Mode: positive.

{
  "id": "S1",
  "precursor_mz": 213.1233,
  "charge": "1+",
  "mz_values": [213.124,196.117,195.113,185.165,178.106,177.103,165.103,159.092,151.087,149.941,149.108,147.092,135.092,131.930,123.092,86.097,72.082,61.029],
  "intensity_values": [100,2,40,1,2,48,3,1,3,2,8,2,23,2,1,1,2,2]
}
C10H17N2O3+; most likely C10H16N2O3 as [M+H]+. No structure assigned. Likely class: Diazines. (p = 0.99). Observed at 710 s.
Possible structures for C10H16N2O3 [M+H]+ (probability): Cc1cnc(C)c(CC(O)C(O)CO)n1 (in silico), p=8%; 4-(5,6-dimethylpyrazin-2-yl)butane-1,2,3-triol, Cc1ncc(CC(O)C(O)CO)nc1C, p=7%; Cc1cnc(CC(O)C(O)CO)c(C)n1 (in silico), p=4%; none of these, p=81%
Assigned peaks: m/z 135.092 C8H11N2+ (C2H6O3 lost); m/z 149.108 C9H13N2+ (CH2O2 + H2O lost); m/z 151.087 C8H11N2O+ (C2H6O2 lost); m/z 165.103 C9H13N2O+ (CH4O2 lost); m/z 177.103 C10H13N2O+ (2 H2O lost); m/z 195.113 C10H15N2O2+ (H2O lost); m/z 213.124 C10H17N2O3+ precursor

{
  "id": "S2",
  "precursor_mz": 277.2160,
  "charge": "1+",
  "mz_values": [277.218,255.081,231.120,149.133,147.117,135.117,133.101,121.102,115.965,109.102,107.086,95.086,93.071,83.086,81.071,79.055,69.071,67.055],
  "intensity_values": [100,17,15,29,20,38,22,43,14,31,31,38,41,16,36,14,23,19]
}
The ion is C18H29O2+. (p = 1.00). Observed at 710 s.
Assigned peaks: m/z 67.055 C5H7+; m/z 69.071 C5H9+; m/z 79.055 C6H7+; m/z 81.071 C6H9+; m/z 83.086 C6H11+; m/z 93.071 C7H9+; m/z 95.086 C7H11+; m/z 107.086 C8H11+; m/z 109.102 C8H13+; m/z 121.102 C9H13+; m/z 133.101 C10H13+; m/z 135.117 C10H15+; m/z 147.117 C11H15+; m/z 149.133 C11H17+; m/z 277.218 C18H29O2+ precursor

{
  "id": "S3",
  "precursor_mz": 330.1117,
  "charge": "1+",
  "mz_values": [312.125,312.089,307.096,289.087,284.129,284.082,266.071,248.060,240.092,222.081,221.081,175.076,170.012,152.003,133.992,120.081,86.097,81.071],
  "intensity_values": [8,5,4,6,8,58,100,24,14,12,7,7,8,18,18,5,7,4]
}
Unknown. Observed at 712 s.

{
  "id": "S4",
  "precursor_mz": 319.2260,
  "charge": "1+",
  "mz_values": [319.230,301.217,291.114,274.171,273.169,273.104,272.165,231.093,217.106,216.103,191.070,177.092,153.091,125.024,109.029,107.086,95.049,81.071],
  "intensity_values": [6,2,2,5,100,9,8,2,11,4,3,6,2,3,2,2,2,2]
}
Unknown. Observed at 715 s.

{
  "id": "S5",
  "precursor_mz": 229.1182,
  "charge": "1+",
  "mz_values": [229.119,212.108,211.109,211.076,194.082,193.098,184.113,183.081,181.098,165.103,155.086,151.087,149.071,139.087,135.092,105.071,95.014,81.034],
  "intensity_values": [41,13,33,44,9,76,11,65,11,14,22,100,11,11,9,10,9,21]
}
C10H17N2O4+; most likely C10H16N2O4 as [M+H]+. No structure assigned. Likely class: Diazines. (p = 0.97). Observed at 716 s.
Assigned peaks: m/z 81.034 C5H5O+; m/z 95.014 C5H3O2+; m/z 105.071 C8H9+; m/z 135.092 C8H11N2+ (C2H6O4 lost); m/z 139.087 C7H11N2O+ (C3H6O3 lost); m/z 149.071 C8H9N2O+ (C2H8O3 lost); m/z 151.087 C8H11N2O+ (C2H6O3 lost); m/z 165.103 C9H13N2O+ (CH2O2 + H2O lost); m/z 181.098 C9H13N2O2+ (CH4O2 lost); m/z 193.098 C10H13N2O2+ (2 H2O lost); m/z 194.082 C10H12NO3+ (H2O + NH3 lost); m/z 211.109 C10H15N2O3+ (H2O lost); m/z 229.119 C10H17N2O4+ precursor

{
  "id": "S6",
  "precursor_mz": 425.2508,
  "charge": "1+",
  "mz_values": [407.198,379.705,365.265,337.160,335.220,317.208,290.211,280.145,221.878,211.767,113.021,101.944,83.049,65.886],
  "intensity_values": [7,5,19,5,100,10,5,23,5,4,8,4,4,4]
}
Unassigned. Observed at 716 s.

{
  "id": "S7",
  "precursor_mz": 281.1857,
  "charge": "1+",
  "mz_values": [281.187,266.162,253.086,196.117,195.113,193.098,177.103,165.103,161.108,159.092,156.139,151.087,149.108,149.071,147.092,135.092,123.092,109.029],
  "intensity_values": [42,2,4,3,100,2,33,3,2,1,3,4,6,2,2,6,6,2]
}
The ion is C15H25N2O3+. (p = 0.96). Observed at 720 s.
Assigned peaks: m/z 123.092 C7H11N2+; m/z 135.092 C8H11N2+; m/z 149.108 C9H13N2+; m/z 177.103 C10H13N2O+; m/z 195.113 C10H15N2O2+ (C5H10O lost); m/z 281.187 C15H25N2O3+ precursor

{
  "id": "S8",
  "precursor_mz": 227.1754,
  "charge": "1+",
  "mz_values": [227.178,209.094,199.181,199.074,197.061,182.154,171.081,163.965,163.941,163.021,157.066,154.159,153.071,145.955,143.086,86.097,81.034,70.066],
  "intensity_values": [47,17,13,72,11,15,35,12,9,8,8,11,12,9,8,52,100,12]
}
C12H23N2O2+; most likely C12H22N2O2 as [M+H]+. No structure assigned. Likely class: Carboxylic acids and derivatives. (p = 0.91). Observed at 724 s.
Possible structures for C12H22N2O2 [M+H]+ (probability): Cyclo(L-leucyl-leucyl), CC(C)CC1NC(=O)C(CC(C)C)NC1=O, p=9%; Cyclo-(Leu-Ile), CCC(C)C1N=C(O)C(CC(C)C)N=C1O, p=5%; none of these, p=86%
Assigned peaks: m/z 70.066 C4H8N+; m/z 81.034 C5H5O+; m/z 86.097 C5H12N+; m/z 154.159 C10H20N+ (C2H3NO2 lost); m/z 182.154 C11H20NO+ (CH3NO lost); m/z 199.181 C11H23N2O+ (CO lost); m/z 227.178 C12H23N2O2+ precursor

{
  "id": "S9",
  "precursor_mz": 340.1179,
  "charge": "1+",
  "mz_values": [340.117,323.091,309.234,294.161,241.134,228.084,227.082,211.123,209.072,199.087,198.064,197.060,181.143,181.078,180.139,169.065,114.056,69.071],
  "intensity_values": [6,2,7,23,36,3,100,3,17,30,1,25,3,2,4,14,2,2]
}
Not annotated. Observed at 727 s.

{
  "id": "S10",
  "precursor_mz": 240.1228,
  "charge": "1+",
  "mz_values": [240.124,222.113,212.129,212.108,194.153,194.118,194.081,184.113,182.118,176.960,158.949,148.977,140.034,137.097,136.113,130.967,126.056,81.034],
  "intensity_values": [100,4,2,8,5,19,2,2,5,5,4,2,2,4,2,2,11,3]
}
The ion is C12H18NO4+. (p = 0.97). Observed at 728 s.
Assigned peaks: m/z 81.034 C5H5O+; m/z 126.056 C6H8NO2+; m/z 136.113 C9H14N+; m/z 137.097 C9H13O+; m/z 140.034 C6H6NO3+; m/z 182.118 C10H16NO2+ (C2H2O2 lost); m/z 194.081 C10H12NO3+ (C2H6O lost); m/z 194.118 C11H16NO2+ (CH2O2 lost); m/z 212.129 C11H18NO3+ (CO lost); m/z 222.113 C12H16NO3+ (H2O lost); m/z 240.124 C12H18NO4+ precursor

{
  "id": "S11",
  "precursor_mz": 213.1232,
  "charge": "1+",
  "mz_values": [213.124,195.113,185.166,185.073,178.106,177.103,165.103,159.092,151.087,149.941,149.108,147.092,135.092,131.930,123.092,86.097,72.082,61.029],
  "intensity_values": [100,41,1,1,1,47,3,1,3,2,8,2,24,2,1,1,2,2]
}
The ion is C10H17N2O3+. Likely class: Diazines. (p = 1.00). Observed at 732 s.
Assigned peaks: m/z 61.029 C2H5O2+; m/z 135.092 C8H11N2+ (C2H6O3 lost); m/z 149.108 C9H13N2+ (CH2O2 + H2O lost); m/z 151.087 C8H11N2O+ (C2H6O2 lost); m/z 165.103 C9H13N2O+ (CH4O2 lost); m/z 177.103 C10H13N2O+ (2 H2O lost); m/z 195.113 C10H15N2O2+ (H2O lost); m/z 213.124 C10H17N2O3+ precursor

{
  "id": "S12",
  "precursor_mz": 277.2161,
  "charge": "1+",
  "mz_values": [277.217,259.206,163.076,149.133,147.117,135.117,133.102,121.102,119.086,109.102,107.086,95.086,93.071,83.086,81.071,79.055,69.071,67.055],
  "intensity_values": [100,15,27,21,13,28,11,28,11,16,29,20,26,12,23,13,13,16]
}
The ion is C18H29O2+. Likely class: Fatty Acyls. (p = 1.00). Observed at 733 s.
Assigned peaks: m/z 67.055 C5H7+; m/z 69.071 C5H9+; m/z 79.055 C6H7+; m/z 81.071 C6H9+; m/z 83.086 C6H11+; m/z 93.071 C7H9+; m/z 95.086 C7H11+; m/z 107.086 C8H11+; m/z 109.102 C8H13+; m/z 119.086 C9H11+; m/z 121.102 C9H13+; m/z 133.102 C10H13+; m/z 135.117 C10H15+; m/z 147.117 C11H15+; m/z 149.133 C11H17+; m/z 163.076 C10H11O2+; m/z 277.217 C18H29O2+ precursor

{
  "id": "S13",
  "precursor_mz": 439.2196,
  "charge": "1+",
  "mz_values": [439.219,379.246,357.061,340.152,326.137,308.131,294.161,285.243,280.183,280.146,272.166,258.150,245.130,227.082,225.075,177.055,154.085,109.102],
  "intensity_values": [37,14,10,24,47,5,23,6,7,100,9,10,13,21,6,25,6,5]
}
No annotation. Observed at 734 s.

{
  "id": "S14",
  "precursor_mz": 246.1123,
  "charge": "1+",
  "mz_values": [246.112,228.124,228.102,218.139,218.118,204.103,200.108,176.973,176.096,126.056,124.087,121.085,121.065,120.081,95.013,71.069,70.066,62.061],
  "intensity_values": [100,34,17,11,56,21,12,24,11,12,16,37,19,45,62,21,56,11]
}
The ion is C14H16NO3+. (p = 0.98). Observed at 736 s.
Assigned peaks: m/z 62.061 C2H8NO+; m/z 70.066 C4H8N+; m/z 95.013 C5H3O2+; m/z 120.081 C8H10N+; m/z 121.065 C8H9O+; m/z 126.056 C6H8NO2+; m/z 200.108 C13H14NO+ (CH2O2 lost); m/z 204.103 C12H14NO2+ (C2H2O lost); m/z 218.118 C13H16NO2+ (CO lost); m/z 228.102 C14H14NO2+ (H2O lost); m/z 246.112 C14H16NO3+ precursor

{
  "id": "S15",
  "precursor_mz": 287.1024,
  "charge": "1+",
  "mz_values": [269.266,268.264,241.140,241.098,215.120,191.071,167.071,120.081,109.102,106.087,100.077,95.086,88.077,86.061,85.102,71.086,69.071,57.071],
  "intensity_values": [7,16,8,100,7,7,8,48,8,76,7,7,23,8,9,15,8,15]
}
C15H15N2O4+; most likely C15H14N2O4 as [M+H]+. No structure assigned. (p = 0.81). Observed at 739 s.
Assigned peaks: m/z 57.071 C4H9+; m/z 69.071 C5H9+; m/z 86.061 C4H8NO+; m/z 95.086 C7H11+; m/z 100.077 C5H10NO+; m/z 120.081 C8H10N+; m/z 167.071 C9H11O3+; m/z 191.071 C11H11O3+ (C4H4N2O lost); m/z 241.098 C14H13N2O2+ (CH2O2 lost)

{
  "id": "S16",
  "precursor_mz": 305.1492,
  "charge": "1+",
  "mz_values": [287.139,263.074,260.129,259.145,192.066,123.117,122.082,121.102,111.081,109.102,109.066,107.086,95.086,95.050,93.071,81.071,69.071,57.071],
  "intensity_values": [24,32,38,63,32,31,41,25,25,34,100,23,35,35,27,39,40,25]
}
C16H21N2O4+; most likely C16H20N2O4 as [M+H]+. No structure assigned. (p = 0.79). Observed at 740 s.
Possible structures for C16H20N2O4 [M+H]+ (probability): O=C1CC2OCC=C3CN4CCC5(C(=O)O)C(N1)C2C3CC45, p=18%; none of these, p=82%
Assigned peaks: m/z 57.071 C4H9+; m/z 69.071 C5H9+; m/z 81.071 C6H9+; m/z 93.071 C7H9+; m/z 95.050 C6H7O+; m/z 95.086 C7H11+; m/z 107.086 C8H11+; m/z 109.066 C7H9O+; m/z 109.102 C8H13+; m/z 111.081 C7H11O+; m/z 121.102 C9H13+; m/z 122.082 C4H12NO3+; m/z 123.117 C9H15+; m/z 192.066 C10H10NO3+; m/z 259.145 C15H19N2O2+ (CH2O2 lost); m/z 260.129 C15H18NO3+ (CH3NO lost)

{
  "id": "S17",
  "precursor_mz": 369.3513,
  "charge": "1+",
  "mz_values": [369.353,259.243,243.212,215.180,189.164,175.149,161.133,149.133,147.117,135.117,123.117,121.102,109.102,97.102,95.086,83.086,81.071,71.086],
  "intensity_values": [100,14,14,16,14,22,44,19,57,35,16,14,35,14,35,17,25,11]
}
The ion is C27H45+. Likely class: Steroids and steroid derivatives. (p = 1.00). Observed at 743 s.
Assigned peaks: m/z 71.086 C5H11+; m/z 81.071 C6H9+; m/z 83.086 C6H11+; m/z 95.086 C7H11+; m/z 97.102 C7H13+; m/z 109.102 C8H13+; m/z 121.102 C9H13+; m/z 123.117 C9H15+; m/z 135.117 C10H15+; m/z 147.117 C11H15+; m/z 149.133 C11H17+; m/z 161.133 C12H17+; m/z 175.149 C13H19+; m/z 189.164 C14H21+; m/z 215.180 C16H23+; m/z 243.212 C18H27+; m/z 259.243 C19H31+; m/z 369.353 C27H45+ precursor

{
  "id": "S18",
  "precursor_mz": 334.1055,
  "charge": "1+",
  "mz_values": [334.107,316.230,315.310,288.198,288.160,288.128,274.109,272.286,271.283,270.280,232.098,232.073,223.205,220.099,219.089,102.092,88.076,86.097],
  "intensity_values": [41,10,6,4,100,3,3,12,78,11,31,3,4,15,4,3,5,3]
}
No confident match or formula. Observed at 746 s.

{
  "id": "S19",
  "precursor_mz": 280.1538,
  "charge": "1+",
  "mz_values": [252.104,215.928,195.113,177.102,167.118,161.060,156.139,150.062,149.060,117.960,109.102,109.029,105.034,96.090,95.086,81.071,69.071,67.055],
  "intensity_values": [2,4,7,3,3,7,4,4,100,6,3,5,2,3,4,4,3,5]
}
The ion is C15H22NO4+. (p = 1.00). Observed at 748 s.
Assigned peaks: m/z 67.055 C5H7+; m/z 81.071 C6H9+; m/z 109.029 C6H5O2+; m/z 149.060 C9H9O2+; m/z 161.060 C10H9O2+

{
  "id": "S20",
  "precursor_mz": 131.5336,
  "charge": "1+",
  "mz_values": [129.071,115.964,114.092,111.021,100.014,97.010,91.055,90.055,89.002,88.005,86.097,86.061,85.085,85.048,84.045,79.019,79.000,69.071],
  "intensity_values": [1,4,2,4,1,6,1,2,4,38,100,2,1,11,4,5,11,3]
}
No annotation. Observed at 748 s.

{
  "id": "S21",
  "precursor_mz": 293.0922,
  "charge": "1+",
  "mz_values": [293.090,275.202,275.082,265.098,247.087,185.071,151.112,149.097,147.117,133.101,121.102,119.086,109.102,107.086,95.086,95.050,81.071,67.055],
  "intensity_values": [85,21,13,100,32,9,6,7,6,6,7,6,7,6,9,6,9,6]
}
No confident match or formula. Observed at 749 s.

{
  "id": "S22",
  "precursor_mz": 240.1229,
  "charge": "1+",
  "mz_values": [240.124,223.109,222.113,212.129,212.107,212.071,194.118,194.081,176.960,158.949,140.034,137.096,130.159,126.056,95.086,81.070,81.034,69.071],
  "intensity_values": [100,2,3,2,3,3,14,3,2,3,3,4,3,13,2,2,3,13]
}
C12H18NO4+; most likely C12H17NO4 as [M+H]+. No structure assigned. (p = 0.85). Observed at 750 s.
Assigned peaks: m/z 69.071 C5H9+; m/z 81.034 C5H5O+; m/z 81.070 C6H9+; m/z 95.086 C7H11+; m/z 126.056 C6H8NO2+; m/z 137.096 C9H13O+; m/z 140.034 C6H6NO3+; m/z 194.081 C10H12NO3+ (C2H6O lost); m/z 194.118 C11H16NO2+ (CH2O2 lost); m/z 212.129 C11H18NO3+ (CO lost); m/z 222.113 C12H16NO3+ (H2O lost); m/z 240.124 C12H18NO4+ precursor

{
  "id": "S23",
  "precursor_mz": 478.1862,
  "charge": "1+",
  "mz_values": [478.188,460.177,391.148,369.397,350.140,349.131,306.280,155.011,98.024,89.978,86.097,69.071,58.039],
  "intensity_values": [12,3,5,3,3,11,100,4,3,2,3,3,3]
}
Unknown. Observed at 750 s.

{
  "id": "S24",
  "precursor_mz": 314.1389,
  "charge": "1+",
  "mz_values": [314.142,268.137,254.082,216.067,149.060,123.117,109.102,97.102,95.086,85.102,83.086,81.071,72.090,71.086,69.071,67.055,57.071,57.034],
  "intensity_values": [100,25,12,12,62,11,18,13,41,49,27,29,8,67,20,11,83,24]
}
The ion is C18H20NO4+. (p = 0.99). Observed at 755 s.
Assigned peaks: m/z 57.034 C3H5O+; m/z 57.071 C4H9+; m/z 67.055 C5H7+; m/z 69.071 C5H9+; m/z 71.086 C5H11+; m/z 81.071 C6H9+; m/z 83.086 C6H11+; m/z 85.102 C6H13+; m/z 95.086 C7H11+; m/z 97.102 C7H13+; m/z 109.102 C8H13+; m/z 123.117 C9H15+; m/z 149.060 C9H9O2+; m/z 216.067 C12H10NO3+ (C6H10O lost); m/z 254.082 C15H12NO3+ (C3H8O lost); m/z 314.142 C18H20NO4+ precursor

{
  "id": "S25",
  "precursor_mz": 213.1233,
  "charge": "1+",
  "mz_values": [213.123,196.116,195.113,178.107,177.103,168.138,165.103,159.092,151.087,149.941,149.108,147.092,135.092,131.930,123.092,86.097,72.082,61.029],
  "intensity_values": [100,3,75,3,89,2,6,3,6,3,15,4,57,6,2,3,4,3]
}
C10H17N2O3+; most likely C10H16N2O3 as [M+H]+. No structure assigned. Likely class: Diazines. (p = 0.99). Observed at 755 s.
Possible structures for C10H16N2O3 [M+H]+ (probability): Cc1cnc(C)c(CC(O)C(O)CO)n1 (in silico), p=8%; 4-(5,6-dimethylpyrazin-2-yl)butane-1,2,3-triol, Cc1ncc(CC(O)C(O)CO)nc1C, p=7%; Cc1cnc(CC(O)C(O)CO)c(C)n1 (in silico), p=4%; none of these, p=81%
Assigned peaks: m/z 72.082 C4H10N+; m/z 135.092 C8H11N2+ (C2H6O3 lost); m/z 147.092 C9H11N2+ (CH6O3 lost); m/z 149.108 C9H13N2+ (CH2O2 + H2O lost); m/z 151.087 C8H11N2O+ (C2H6O2 lost); m/z 165.103 C9H13N2O+ (CH4O2 lost); m/z 177.103 C10H13N2O+ (2 H2O lost); m/z 195.113 C10H15N2O2+ (H2O lost); m/z 213.123 C10H17N2O3+ precursor

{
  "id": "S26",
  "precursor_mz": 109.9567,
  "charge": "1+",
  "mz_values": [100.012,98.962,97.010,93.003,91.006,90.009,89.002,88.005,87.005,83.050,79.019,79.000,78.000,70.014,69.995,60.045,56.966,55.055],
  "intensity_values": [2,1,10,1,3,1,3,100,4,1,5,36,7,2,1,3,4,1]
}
Unassigned. Observed at 756 s.

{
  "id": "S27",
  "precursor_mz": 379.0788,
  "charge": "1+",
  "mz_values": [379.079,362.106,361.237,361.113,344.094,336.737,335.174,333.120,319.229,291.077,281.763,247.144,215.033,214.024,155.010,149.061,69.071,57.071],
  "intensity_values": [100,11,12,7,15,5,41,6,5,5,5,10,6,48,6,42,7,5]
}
No confident match or formula. Observed at 756 s.

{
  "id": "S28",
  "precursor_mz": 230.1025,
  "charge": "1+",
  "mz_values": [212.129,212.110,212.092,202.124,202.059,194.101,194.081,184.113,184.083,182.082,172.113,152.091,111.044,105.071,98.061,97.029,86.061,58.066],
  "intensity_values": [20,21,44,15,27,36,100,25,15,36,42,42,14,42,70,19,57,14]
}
The ion is C10H16NO5+. (p = 0.99). Observed at 757 s.
Assigned peaks: m/z 58.066 C3H8N+; m/z 86.061 C4H8NO+; m/z 97.029 C5H5O2+; m/z 98.061 C5H8NO+; m/z 105.071 C8H9+; m/z 111.044 C6H7O2+; m/z 182.082 C9H12NO3+ (CH4O2 lost); m/z 194.081 C10H12NO3+ (2 H2O lost); m/z 212.092 C10H14NO4+ (H2O lost)

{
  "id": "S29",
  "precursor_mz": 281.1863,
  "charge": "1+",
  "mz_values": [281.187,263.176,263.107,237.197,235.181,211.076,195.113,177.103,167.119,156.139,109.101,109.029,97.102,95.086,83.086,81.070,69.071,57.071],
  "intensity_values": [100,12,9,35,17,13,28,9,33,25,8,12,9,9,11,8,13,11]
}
The ion is C15H25N2O3+. (p = 0.99). Observed at 757 s.
Assigned peaks: m/z 57.071 C4H9+; m/z 69.071 C5H9+; m/z 81.070 C6H9+; m/z 83.086 C6H11+; m/z 95.086 C7H11+; m/z 97.102 C7H13+; m/z 109.029 C6H5O2+; m/z 109.101 C8H13+; m/z 156.139 C9H18NO+; m/z 167.119 C9H15N2O+; m/z 177.103 C10H13N2O+; m/z 195.113 C10H15N2O2+ (C5H10O lost); m/z 235.181 C14H23N2O+ (CH2O2 lost); m/z 237.197 C14H25N2O+ (CO2 lost); m/z 263.176 C15H23N2O2+ (H2O lost); m/z 281.187 C15H25N2O3+ precursor

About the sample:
Source given for the study: cereal vinegar sediment (food)
Instrument: Q Exactive HF-X
Study design: Untargeted LC-MS/MS profiling of the metabolite composition of cereal vinegar sediment, a precipitate from traditional grain vinegar. Runs are replicate extracts of the same sediment in positive mode; the hepatoprotective mouse study is not part of these runs.
Extract: 80% methanol
Method: positive mode, HSS T3, Q Exactive HF-X
Material: cereal vinegar sediment
Data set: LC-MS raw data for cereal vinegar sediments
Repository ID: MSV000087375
